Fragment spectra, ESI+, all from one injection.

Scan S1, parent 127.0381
(51.022,100)(C4H3+ (loss of C2H4O3))  (57.934,96)  (50.015,91)  (74.008,20)  (75.023,20)  (52.999,19)
Which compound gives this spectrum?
Composition C6H7O3+; not identified further. Estimated probability 0.99. Retention 1.0 min.

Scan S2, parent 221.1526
(65.037,100)(C5H5+ (loss of C9H16O2))  (51.021,38)  (77.036,30)  (79.053,24)(C6H7+ (loss of C8H14O2))  (53.038,19)(C4H5+ (loss of C10H16O2))  (91.053,18)(C7H7+ (loss of C7H14O2))  (67.053,17)(C5H7+ (loss of C9H14O2))  (69.035,15)(C4H5O+ (loss of C10H16O))  (94.042,14)  (76.026,8)  (128.065,7)  (104.061,7)  (139.052,7)  (121.058,7)  (115.055,6)(C9H7+ (loss of C5H14O2))  (55.014,5)
What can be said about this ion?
Composition C14H21O2+; not identified further. Estimated probability 0.96. Retention 2.5 min.

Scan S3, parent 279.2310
(55.054,100)(C4H7+)  (77.037,89)(C6H5+)  (91.053,70)(C7H7+ (loss of C11H24O2))  (65.039,52)(C5H5+)  (79.053,46)(C6H7+)  (67.055,31)(C5H7+)  (115.051,26)  (51.024,23)(C4H3+)  (57.068,21)(C4H9+)  (80.062,19)  (53.037,18)(C4H5+)  (81.068,17)(C6H9+ (loss of C12H22O2))  (75.019,16)  (69.068,13)(C5H9+)  (55.015,13)  (105.071,12)(C8H9+ (loss of C10H22O2))  (122.060,12)  (69.033,8)(C4H5O+)  (93.065,8)  (56.059,8)  (56.020,8)  (106.066,7)  (206.064,7)  (57.030,7)  (117.066,6)  (128.068,6)  (78.039,5)  (92.060,5)  (132.075,5)  (103.057,4)  (249.876,4)
Identity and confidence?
Composition C18H31O2+; not identified further. Estimated probability 1.00. Retention 2.6 min.

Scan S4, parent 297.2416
(91.053,100)(C7H7+)  (77.037,80)(C6H5+)  (79.054,80)(C6H7+)  (57.069,77)(C4H9+)  (67.053,68)(C5H7+)  (81.067,44)  (55.055,39)(C4H7+)  (78.047,28)  (71.048,23)(C4H7O+)  (92.058,18)  (65.038,17)(C5H5+)  (56.055,10)  (115.051,10)  (83.044,10)  (55.017,9)(C3H3O+)  (58.075,8)  (51.022,8)(C4H3+)  (82.072,8)  (57.035,7)(C3H5O+)  (105.063,6)  (86.057,6)  (93.068,6)(C7H9+)  (170.105,5)  (58.005,4)  (95.084,3)
What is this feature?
Composition C18H33O3+; not identified further. Estimated probability 1.00. Retention 2.6 min.

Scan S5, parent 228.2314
(72.044,100)(C3H6NO+ (loss of C11H24))  (57.070,48)(C4H9+ (loss of C10H21NO))  (51.021,30)  (77.040,17)  (65.035,17)  (128.061,14)  (58.036,9)
What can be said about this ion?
Likely formula C14H29NO ([M+H]+, ion C14H30NO+). Estimated probability 0.92. Retention 2.8 min.
Possible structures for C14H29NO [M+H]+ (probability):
NN-Dimethyllauramide, CCCCCCCCCCCC(=O)N(C)C, p=0.13
something else, p=0.87

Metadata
Organism: Antarctic bacteria
Acquired on: Agilent QTOF
Study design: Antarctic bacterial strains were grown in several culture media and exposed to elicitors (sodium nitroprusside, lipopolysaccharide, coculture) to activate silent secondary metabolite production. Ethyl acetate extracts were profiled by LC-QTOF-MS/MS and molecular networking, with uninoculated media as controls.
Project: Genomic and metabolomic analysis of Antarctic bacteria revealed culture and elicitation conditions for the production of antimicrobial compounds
